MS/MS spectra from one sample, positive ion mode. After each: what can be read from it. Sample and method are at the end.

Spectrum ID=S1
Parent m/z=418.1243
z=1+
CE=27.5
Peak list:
418.1241  100 (precursor)
400.1141  64 (C19H18N3O7+ (loss of H2O))
358.1033  57 (C17H16N3O6+ (loss of C2H4O2))
313.0814  54 (C16H13N2O5+ (loss of C3H7NO3))
225.0659  50 (C13H9N2O2+ (loss of C6H11NO6))
169.0760  46 (C11H9N2+)
285.0869  44 (C15H13N2O4+ (loss of C4H7NO4))
271.0715  37 (C14H11N2O4+ (loss of C5H9NO4))
295.0717  37 (C16H11N2O4+ (loss of C3H9NO4))
195.0553  36 (C12H7N2O+)
239.0813  32 (C14H11N2O2+ (loss of C5H9NO6))
213.0657  29 (C12H9N2O2+)
197.0709  29 (C12H9N2O+)
155.0603  26 (C10H7N2+)
183.0552  25 (C11H7N2O+)
221.0709  23 (C14H9N2O+ (loss of C5H11NO7))
229.0609  23 (C12H9N2O3+ (loss of C7H11NO5))
267.0765  19 (C15H11N2O3+ (loss of C4H9NO5))
193.0763  19 (C13H9N2+)
331.0931  17 (C16H15N2O6+ (loss of C3H5NO2))
196.0629  17 (C12H8N2O+•)
179.0602  14 (C12H7N2+)
$$$$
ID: Likely formula C19H19N3O8 ([M+H]+, ion C19H20N3O8+). Class: Harmala alkaloids.

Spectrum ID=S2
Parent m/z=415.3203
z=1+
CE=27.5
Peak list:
135.1169  100 (C10H15+)
107.0860  62 (C8H11+)
195.1379  55 (C12H19O2+)
95.0860  52 (C7H11+)
93.0704  49 (C7H9+)
121.1014  48 (C9H13+)
133.1013  44 (C10H13+)
147.1168  38 (C11H15+)
119.0857  37 (C9H11+)
177.1273  37 (C12H17O+)
397.3100  36 (C27H41O2+ (loss of H2O))
109.1016  35 (C8H13+)
105.0703  35 (C8H9+)
81.0706  33 (C6H9+)
159.1170  31 (C12H15+)
201.1637  26 (C15H21+)
161.1325  23 (C12H17+)
203.1800  20 (C15H23+)
189.1640  19 (C14H21+)
415.3217  19 (precursor)
145.1014  19 (C11H13+)
149.1328  19 (C11H17+)
$$$$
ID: Composition C27H43O3+; not identified further.

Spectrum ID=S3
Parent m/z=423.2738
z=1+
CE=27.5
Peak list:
67.0550  100 (C5H7+)
109.1015  55 (C8H13+)
81.0705  46 (C6H9+)
423.2744  34 (precursor)
93.0704  25 (C7H9+)
79.0549  20 (C6H7+)
173.1174  16 (C9H17O3+)
91.0548  15 (C7H7+)
107.0858  15 (C8H11+)
95.0860  13 (C7H11+)
149.1326  13 (C11H17+)
55.0551  11 (C4H7+)
69.0707  11 (C5H9+)
83.0861  10 (C6H11+)
121.1014  7 (C9H13+)
195.1381  7 (C12H19O2+)
133.1014  6 (C10H13+)
119.0859  6 (C9H11+)
97.0651  6 (C6H9O+)
131.0853  6 (C10H11+)
135.1166  5 (C10H15+)
159.1171  5 (C12H15+)
$$$$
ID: Composition C24H39O6+; not identified further.

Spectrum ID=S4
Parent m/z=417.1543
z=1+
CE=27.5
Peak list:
167.0704  100 (C9H11O3+)
181.0495  38 (C9H9O4+)
417.1544  20 (precursor)
173.0598  14 (C11H9O2+)
387.1444  12 (C21H23O7+ (loss of CH2O))
145.0648  9 (C10H9O+)
233.0808  8 (C13H13O4+ (loss of C9H12O4))
123.0443  7 (C7H7O2+)
191.0704  6 (C11H11O3+)
107.0496  5 (C7H7O+)
117.0703  5 (C9H9+)
115.0544  4 (C9H7+)
235.0966  4 (C13H15O4+ (loss of C9H10O4))
79.0549  4
103.0547  3
205.0862  3
78.0470  3
91.0548  3
124.0521  3
131.0491  3
65.0394  2
171.0656  2
$$$$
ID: Composition C22H25O8+; not identified further.
Chance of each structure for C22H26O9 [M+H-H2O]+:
  0.34 Ciwujiatone, COc1cc(C(=O)C2COC(c3cc(OC)c(O)c(OC)c3)C2CO)cc(OC)c1O
  0.66 other

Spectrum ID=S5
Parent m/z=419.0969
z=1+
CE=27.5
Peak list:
287.0548  100 (C15H11O6+ (loss of C5H8O4))
73.0291  11 (C3H5O2+)
153.0183  5 (C7H5O4+)
121.0286  3 (C7H5O2+)
213.0545  3 (C13H9O3+)
165.0181  3 (C8H5O4+)
258.0537  3
57.0342  2
241.0494  2
61.0293  1
133.0288  1
365.9218  1
59.0580  1
84.1064  1
105.0340  1
124.9785  1
$$$$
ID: Putatively Kaempferol-3-O-arabinoside (C20H18O10, [M+H]+): C1OC(Oc2c(-c3ccc(O)cc3)oc3cc(O)cc(O)c3c2=O)C(O)C(O)C1O Alternative with the same formula: Juglanin (O=c1c(OC2OC(CO)C(O)C2O)c(-c2ccc(O)cc2)oc2cc(O)cc(O)c12). (Phenylpropanoids and polyketides / Flavonoids). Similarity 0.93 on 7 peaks.

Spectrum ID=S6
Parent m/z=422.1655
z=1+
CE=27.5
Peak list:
153.0182  100 (C7H5O4+)
171.0286  11 (C7H7O5+)
315.0705  11
297.0597  7
127.0391  7 (C6H7O3+)
81.0341  7 (C5H5O+)
143.0338  6 (C6H7O4+)
85.0288  5 (C4H5O2+)
109.0288  5 (C6H5O2+)
97.0288  4 (C5H5O2+)
69.0341  4
69.9297  4
125.0236  3
79.0186  2
107.0133  2
154.0215  2
196.0754  2
99.0447  1
69.0707  1
145.0498  1
97.0652  1
53.0394  1
$$$$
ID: Likely formula C17H24O11 ([M+NH4]+, ion C17H28NO11+). Class: Benzene and substituted derivatives.
Chance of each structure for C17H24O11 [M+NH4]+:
  0.16 CC(O)C(C)OC1OC(COC(=O)c2cc(O)c(O)c(O)c2)C(O)C(O)C1O (in silico)
  0.84 other

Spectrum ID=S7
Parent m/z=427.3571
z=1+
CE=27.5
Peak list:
95.0860  100 (C7H11+)
109.1016  58 (C8H13+)
81.0706  54 (C6H9+)
427.3572  45 (precursor)
107.0859  41 (C8H11+)
121.1012  39 (C9H13+)
67.0550  37 (C5H7+)
105.0703  31 (C8H9+)
93.0705  28 (C7H9+)
133.1013  25 (C10H13+)
69.0706  25 (C5H9+)
123.1172  25 (C9H15+)
165.0912  22 (C10H13O2+)
119.0857  22 (C9H11+)
135.1168  22 (C10H15+)
55.0550  21 (C4H7+)
147.1173  20 (C11H15+)
79.0549  19 (C6H7+)
137.1326  18 (C10H17+)
149.1326  17 (C11H17+)
189.1649  15 (C14H21+)
409.3478  13 (C29H45O+ (loss of H2O))
$$$$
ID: Composition C29H47O2+; not identified further.

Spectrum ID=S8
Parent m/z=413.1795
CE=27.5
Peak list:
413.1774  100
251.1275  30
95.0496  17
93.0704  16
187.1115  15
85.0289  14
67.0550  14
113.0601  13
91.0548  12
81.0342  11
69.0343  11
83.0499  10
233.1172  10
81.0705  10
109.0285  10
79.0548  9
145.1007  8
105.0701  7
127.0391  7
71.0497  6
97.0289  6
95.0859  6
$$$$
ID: Not annotated.

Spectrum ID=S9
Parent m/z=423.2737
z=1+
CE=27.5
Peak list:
67.0550  100 (C5H7+)
109.1015  59 (C8H13+)
81.0705  47 (C6H9+)
423.2737  31 (precursor)
93.0704  25 (C7H9+)
79.0549  20 (C6H7+)
173.1174  17 (C9H17O3+)
107.0859  16 (C8H11+)
91.0547  16 (C7H7+)
149.1325  15 (C11H17+)
55.0551  14 (C4H7+)
95.0860  13 (C7H11+)
83.0861  12 (C6H11+)
69.0707  11 (C5H9+)
121.1015  7 (C9H13+)
195.1377  7 (C12H19O2+)
159.1167  7 (C12H15+)
119.0857  6 (C9H11+)
71.0500  5 (C4H7O+)
111.0808  5 (C7H11O+)
97.0654  4 (C6H9O+)
105.0704  4 (C8H9+)
$$$$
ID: Composition C24H39O6+; not identified further. Class: Fatty Acyls.

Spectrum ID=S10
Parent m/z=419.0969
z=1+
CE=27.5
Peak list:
287.0551  100 (C15H11O6+ (loss of C5H8O4))
73.0292  12 (C3H5O2+)
153.0181  6 (C7H5O4+)
57.0342  5
288.0578  4
165.0185  4 (C8H5O4+)
121.0289  3 (C7H5O2+)
167.0706  2
$$$$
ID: Neutral formula C20H18O10 ([M+H]+); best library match Kaempferol-3-O-arabinoside, SMILES O=c1c(OC2OCC(O)C(O)C2O)c(-c2ccc(O)cc2)oc2cc(O)cc(O)c12. Could also be Juglanin (O=c1c(OC2OC(CO)C(O)C2O)c(-c2ccc(O)cc2)oc2cc(O)cc(O)c12). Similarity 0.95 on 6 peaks.

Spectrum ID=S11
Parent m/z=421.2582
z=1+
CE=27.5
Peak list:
329.2111  100 (C21H29O3+ (loss of C3H8O3))
67.0550  89 (C5H7+)
95.0497  84 (C6H7O+)
91.0548  66 (C7H7+)
79.0549  58 (C6H7+)
81.0705  58 (C6H9+)
93.0704  50 (C7H9+)
403.2483  46 (C24H35O5+ (loss of H2O))
95.0861  45 (C7H11+)
421.2621  45 (precursor)
105.0703  42 (C8H9+)
109.1015  41 (C8H13+)
55.0551  37 (C4H7+)
107.0860  34 (C8H11+)
107.0495  30 (C7H7O+)
119.0859  30 (C9H11+)
131.0857  28 (C10H11+)
121.0650  27 (C8H9O+)
117.0702  25 (C9H9+)
311.2005  25 (C21H27O2+ (loss of C3H10O4))
121.1012  23 (C9H13+)
69.0707  22 (C5H9+)
$$$$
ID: Composition C24H37O6+; not identified further.

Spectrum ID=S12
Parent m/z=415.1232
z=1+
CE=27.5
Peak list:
253.0707  100 (C12H13O6+ (loss of C6H10O5))
205.0132  24
223.0237  21 (C10H7O6+ (loss of C8H16O5))
220.0365  17 (C11H8O5+•)
238.0472  16 (C11H10O6+•)
191.0343  3
209.0440  3
195.0290  3
192.0414  3
254.0737  2
219.0289  2
97.0652  2
177.0184  2
85.0289  2
127.0390  2
207.0290  2
69.0341  2
91.0546  2
179.0336  2
153.0181  1
67.0549  1
167.0340  1
$$$$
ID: Likely formula C18H22O11 ([M+H]+, ion C18H23O11+).

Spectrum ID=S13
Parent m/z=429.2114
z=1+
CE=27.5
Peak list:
211.1326  100 (C12H19O3+)
81.0341  96 (C5H5O+)
193.1223  61 (C12H17O2+)
97.0288  55 (C5H5O2+)
429.2119  46 (precursor)
69.0342  39 (C4H5O+)
85.0290  28 (C4H5O2+)
81.0705  27 (C6H9+)
83.0497  24 (C5H7O+)
95.0496  24 (C6H7O+)
83.0862  21 (C6H11+)
91.0546  20 (C7H7+)
147.1166  20 (C11H15+)
119.0857  19 (C9H11+)
57.0343  19 (C3H5O+)
95.0860  18 (C7H11+)
55.0550  17 (C4H7+)
67.0549  16 (C5H7+)
79.0549  16 (C6H7+)
109.0287  16 (C6H5O2+)
175.1121  15 (C12H15O+)
133.1014  14 (C10H13+)
$$$$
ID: Composition C21H33O9+; not identified further.

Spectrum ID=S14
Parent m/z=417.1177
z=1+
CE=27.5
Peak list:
367.0811  100 (C20H15O7+ (loss of CH6O2))
131.0493  59 (C9H7O+)
132.0571  59 (C9H8O+•)
161.0598  58 (C10H9O2+)
192.0781  44 (C11H12O3+•)
167.0704  35 (C9H11O3+)
160.0520  25 (C10H8O2+•)
105.0702  20 (C8H9+)
417.1149  20 (precursor)
207.0289  18 (C10H7O5+)
133.0649  17 (C9H9O+)
177.0545  15 (C10H9O3+)
103.0547  14 (C8H7+)
95.0496  13 (C6H7O+)
123.0443  13 (C7H7O2+)
104.0625  12
179.0339  12 (C9H7O4+)
191.0702  12 (C11H11O3+)
133.0286  11 (C8H5O2+)
115.0543  10 (C9H7+)
91.0547  10 (C7H7+)
149.0598  9 (C9H9O2+)
$$$$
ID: Level 3: related to the [M+H]+ ion of Cleomiscosin A, COc1cc(C2Oc3c(OC)cc4ccc(=O)oc4c3OC2CO)ccc1O, with +CH2O (+30.0106 Da). That gives C21H20O9 ([M+H]+). Treat the relationship as a lead only.

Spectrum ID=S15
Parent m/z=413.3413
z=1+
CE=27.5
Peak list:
95.0860  100 (C7H11+)
81.0706  75 (C6H9+)
137.1326  73 (C10H17+)
109.1015  27 (C8H13+)
123.1171  21 (C9H15+)
67.0550  20 (C5H7+)
413.3428  17 (precursor)
93.0704  14 (C7H9+)
69.0707  12 (C5H9+)
107.0859  12 (C8H11+)
121.1011  11 (C9H13+)
79.0549  10 (C6H7+)
245.1901  9 (C17H25O+ (loss of C11H20O))
135.1171  9 (C10H15+)
105.0702  8 (C8H9+)
57.0707  8 (C4H9+)
149.1328  8 (C11H17+)
119.0858  7 (C9H11+)
55.0549  7 (C4H7+)
151.1481  6 (C11H19+)
217.1952  6 (C16H25+ (loss of C12H20O2))
83.0861  6 (C6H11+)
$$$$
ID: Composition C28H45O2+; not identified further.

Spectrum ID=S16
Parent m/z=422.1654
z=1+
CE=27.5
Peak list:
153.0182  100 (C7H5O4+)
315.0695  15
171.0292  11 (C7H7O5+)
127.0393  10 (C6H7O3+)
81.0341  9 (C5H5O+)
97.0653  9 (C6H9O+)
297.0609  9
109.0288  8 (C6H5O2+)
85.0289  8 (C4H5O2+)
69.0343  8 (C4H5O+)
91.0549  8 (C7H7+)
143.0338  7 (C6H7O4+)
97.0289  6 (C5H5O2+)
81.0707  5 (C6H9+)
79.0547  4 (C6H7+)
190.0882  4
293.1161  4
122.0609  4
242.0807  4
125.0233  4
137.0600  4
243.1593  4
$$$$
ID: Likely formula C17H24O11 ([M+NH4]+, ion C17H28NO11+). Class: Benzene and substituted derivatives.
Chance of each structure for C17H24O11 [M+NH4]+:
  0.16 CC(O)C(C)OC1OC(COC(=O)c2cc(O)c(O)c(O)c2)C(O)C(O)C1O (in silico)
  0.84 other

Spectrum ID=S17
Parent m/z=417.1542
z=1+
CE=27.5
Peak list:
167.0704  100 (C9H11O3+)
181.0495  36 (C9H9O4+)
417.1539  20 (precursor)
173.0598  13 (C11H9O2+)
387.1440  11 (C21H23O7+ (loss of CH2O))
145.0649  8 (C10H9O+)
233.0809  8 (C13H13O4+ (loss of C9H12O4))
191.0703  6 (C11H11O3+)
123.0441  6 (C7H7O2+)
107.0494  5 (C7H7O+)
117.0702  5 (C9H9+)
235.0963  4 (C13H15O4+ (loss of C9H10O4))
79.0549  4
115.0545  3
124.0522  3
205.0860  3
78.0471  3
103.0547  3
85.0290  3
65.0395  2
131.0491  2
155.0602  2
$$$$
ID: Composition C22H25O8+; not identified further.
Chance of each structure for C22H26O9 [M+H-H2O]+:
  0.34 Ciwujiatone, COc1cc(C(=O)C2COC(c3cc(OC)c(O)c(OC)c3)C2CO)cc(OC)c1O
  0.66 other

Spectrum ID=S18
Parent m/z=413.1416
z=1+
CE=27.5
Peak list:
136.0618  100 (C5H6N5+ protonated adenine)
162.0411  61 (C6H4N5O+)
281.0993  42 (C10H13N6O4+ (piece *n1cnc2c(NC(=O)NC(C(=O)O)C(C)O)ncnc21))
120.0657  9 (C4H10NO3+ (piece *NC(C(=O)O)C(C)O))
74.0607  3 (C3H8NO+)
119.0354  2 (C5H3N4+)
137.0462  2
153.0180  2
268.1033  1
85.0291  1 (C4H5O2+)
413.1420  1 (precursor)
$$$$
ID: [M+H]+, C15H20N6O8, CC(O)C(NC(=O)Nc1ncnc2c1ncn2C1OC(CO)C(O)C1O)C(=O)O, N6-Threonylcarbamoyladenosine [level 2] Isomers are not excluded. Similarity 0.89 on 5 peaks.

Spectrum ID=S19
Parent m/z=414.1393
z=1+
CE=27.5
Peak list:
123.0442  100 (C7H7O2+)
204.0656  74 (C11H10NO3+)
222.0759  64 (C11H12NO4+ (loss of C7H12O6))
176.0709  48 (C10H10NO2+)
111.0446  42 (C6H7O2+)
95.0498  38 (C6H7O+)
163.0390  36 (C9H7O3+)
396.1298  34 (C18H22NO9+ (loss of H2O))
83.0497  30 (C5H7O+)
84.0448  30 (C4H6NO+)
414.1406  24 (precursor)
194.0816  23 (C10H12NO3+)
165.0784  20 (C9H11NO2+•)
139.0389  19 (C7H7O3+)
179.0342  18 (C9H7O4+)
129.0547  17 (C6H9O3+)
177.0550  17 (C10H9O3+)
135.0440  16 (C8H7O2+)
133.0284  14 (C8H5O2+)
107.0496  14 (C7H7O+)
205.0495  14 (C11H9O4+)
161.0592  13 (C10H9O2+)
$$$$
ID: Composition C18H24NO10+; not identified further.

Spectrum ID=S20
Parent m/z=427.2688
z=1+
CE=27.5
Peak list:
193.1224  100 (C12H17O2+)
55.0551  100 (C4H7+)
81.0341  85 (C5H5O+)
211.1328  73 (C12H19O3+)
79.0549  71 (C6H7+)
97.1016  58 (C7H13+)
83.0862  51 (C6H11+)
427.2695  51 (precursor)
81.0704  50 (C6H9+)
125.0962  48 (C8H13O+)
67.0550  37 (C5H7+)
85.0290  35 (C4H5O2+)
107.0858  33 (C8H11+)
91.0546  32 (C7H7+)
95.0496  30 (C6H7O+)
105.0702  29 (C8H9+)
69.0707  24 (C5H9+)
119.0858  21 (C9H11+)
175.1119  20 (C12H15O+)
93.0704  20 (C7H9+)
157.1012  20 (C12H13+)
147.1169  20 (C11H15+)
$$$$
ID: Composition C23H39O7+; not identified further.

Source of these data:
Organism listed for the study: Triadica sebifera
Instrument: Q Exactive
Dataset: Reference metabolome of Triadica sebifera, several tissues, redundant spectra removed
